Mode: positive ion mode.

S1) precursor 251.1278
• (251.1277 50) "C14H19O4+ (precursor)"
• (207.1381 10) "C13H19O2+"
• (205.1223 56) "C13H17O2+"
• (187.1119 11) "C13H15O+"
• (181.0855 16) "C10H13O3+"
• (177.0912 50) "C11H13O2+"
• (167.1072 10) "C10H15O2+"
• (163.1118 22) "C11H15O+"
• (159.0801 11) "C11H11O+"
• (151.1115 7) "C10H15O+"
• (149.0963 16) "C10H13O+"
• (136.0883 7)
• (135.1168 8) "C10H15+"
• (135.0806 20) "C9H11O+"
• (125.0962 24) "C8H13O+"
• (123.0807 100) "C8H11O+"
• (109.1019 9) "C8H13+"
• (109.0652 18) "C7H9O+"
• (107.0860 16) "C8H11+"
• (99.0445 20) "C5H7O2+"
• (81.0703 11) "C6H9+"
• (55.0549 7) "C4H7+"
Assignment: Likely formula C14H18O4 ([M+H]+, ion C14H19O4+). (p = 0.80). Elutes at 308 s.

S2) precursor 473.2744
• (209.1172 100) "C12H17O3+"
• (191.1062 19) "C12H15O2+"
• (163.1118 65) "C11H15O+"
• (159.0654 16) "C7H11O4+"
• (153.0911 32) "C9H13O2+"
• (151.1118 16) "C10H15O+"
• (141.0544 15) "C7H9O3+"
• (135.0805 36) "C9H11O+"
• (133.1013 20) "C10H13+"
• (125.0962 27) "C8H13O+"
• (123.0805 21) "C8H11O+"
• (121.1013 65) "C9H13+"
• (113.0600 58) "C6H9O2+"
• (111.0442 25) "C6H7O2+"
• (109.1015 26) "C8H13+"
• (107.0859 24) "C8H11+"
• (97.0652 25) "C6H9O+"
• (95.0497 13) "C6H7O+"
• (81.0704 14) "C6H9+"
• (81.0341 14) "C5H5O+"
• (69.0705 39) "C5H9+"
• (67.0549 14) "C5H7+"
Assignment: Ion formula C24H41O9+; adduct and structure open. (p = 0.92). Elutes at 293 s.

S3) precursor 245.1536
• (245.1535 16) "C16H21O2+ (precursor)"
• (213.1273 100) "C15H17O+"
• (213.1034 2)
• (203.1064 6) "C13H15O2+"
• (195.1166 2)
• (189.0904 4) "C12H13O2+"
• (185.1323 19) "C14H17+"
• (171.1168 34) "C13H15+"
• (171.0809 9) "C12H11O+"
• (170.1089 2)
• (169.1016 2)
• (157.1011 15) "C12H13+"
• (156.0937 3)
• (145.1009 2)
• (143.0853 8) "C11H11+"
• (57.0706 3)
Assignment: Ion formula C16H21O2+; adduct and structure open. (p = 0.99). Elutes at 348 s.

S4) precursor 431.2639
• (209.1172 56) "C12H17O3+"
• (169.0859 30) "C9H13O3+"
• (163.1116 28) "C11H15O+"
• (159.0653 26) "C7H11O4+"
• (153.0910 31) "C9H13O2+"
• (151.1119 15) "C10H15O+"
• (135.0804 27) "C9H11O+"
• (133.1013 12) "C10H13+"
• (125.0962 100) "C8H13O+"
• (123.0807 24) "C8H11O+"
• (121.1015 23) "C9H13+"
• (113.0600 19) "C6H9O2+"
• (111.0444 21) "C6H7O2+"
• (109.1016 17) "C8H13+"
• (109.0650 14) "C7H9O+"
• (107.0860 13) "C8H11+"
• (97.0652 23) "C6H9O+"
• (85.0290 15) "C4H5O2+"
• (81.0704 17) "C6H9+"
• (81.0341 12) "C5H5O+"
• (75.0447 15) "C3H7O2+"
• (69.0705 42) "C5H9+"
Assignment: Likely formula C22H38O8 ([M+H]+, ion C22H39O8+). (p = 0.98). Elutes at 279 s.

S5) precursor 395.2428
• (209.1171 69) "C12H17O3+"
• (169.0859 39) "C9H13O3+"
• (163.1117 49) "C11H15O+"
• (153.0909 47) "C9H13O2+"
• (151.1117 56) "C10H15O+"
• (135.0804 54) "C9H11O+"
• (129.0547 35) "C6H9O3+"
• (125.0962 100) "C8H13O+"
• (123.0807 42) "C8H11O+"
• (121.1013 45) "C9H13+"
• (111.0443 62) "C6H7O2+"
• (109.0650 32) "C7H9O+"
• (107.0857 24) "C8H11+"
• (97.0652 58) "C6H9O+"
• (95.0495 48) "C6H7O+"
• (93.0704 18) "C7H9+"
• (85.0653 19) "C5H9O+"
• (83.0497 29) "C5H7O+"
• (81.0705 37) "C6H9+"
• (81.0340 69) "C5H5O+"
• (69.0705 84) "C5H9+"
• (67.0549 28) "C5H7+"
Assignment: Ion formula C22H35O6+; adduct and structure open. (p = 0.99). Elutes at 279 s.

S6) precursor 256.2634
• (256.2634 100) "C16H34NO+ (precursor)"
• (218.8652 15)
• (210.0918 4)
• (200.2012 5) "C12H26NO+"
• (182.0965 7)
• (105.9282 2)
• (102.0915 6) "C5H12NO+"
• (88.0762 17) "C4H10NO+"
• (74.0606 4) "C3H8NO+"
• (71.0860 3) "C5H11+"
• (69.0706 2) "C5H9+"
• (57.0706 10) "C4H9+"
Assignment: Likely formula C16H33NO ([M+H]+, ion C16H34NO+). (p = 0.99). Elutes at 364 s.
Chance of each structure for C16H33NO [M+H]+: 30% Palmitamide, CCCCCCCCCCCCCCCC(N)=O; 3% N-butyldodecanamide, CCCCCCCCCCCC(=O)NCCCC; 67% other

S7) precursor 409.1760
• (303.3304 6)
• (244.0965 51) "C14H14NO3+"
• (216.1020 100) "C13H14NO2+"
• (198.0915 7) "C13H12NO+"
• (188.1062 5)
• (159.8049 3)
• (146.0599 7) "C9H8NO+"
• (131.0492 4) "C9H7O+"
• (121.0952 3)
• (120.0809 11) "C8H10N+"
• (91.0547 4)
• (69.0341 5) "C4H5O+"
Assignment: Likely formula C23H24N2O5 ([M+H]+, ion C23H25N2O5+). (p = 0.76). Elutes at 272 s.

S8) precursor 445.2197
• (445.2194 100) "C23H34NaO7+ (precursor)"
• (385.1982 73) "C21H30NaO5+"
• (337.1773 56) "C20H26NaO3+"
• (303.3305 6)
• (243.8882 4)
• (226.1319 6)
• (217.1586 32) "C15H21O+"
• (151.0365 90) "C6H8NaO3+"
Assignment: Likely formula C23H34O7 ([M+Na]+, ion C23H34NaO7+). (p = 0.93). Elutes at 315 s.

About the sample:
The study covers: Botrytis cinerea, Bacillus subtilis
Instrument: Q Exactive HF
Run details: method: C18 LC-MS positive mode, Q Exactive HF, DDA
Title: Botrytis-Bacillus - Interaction
Tags: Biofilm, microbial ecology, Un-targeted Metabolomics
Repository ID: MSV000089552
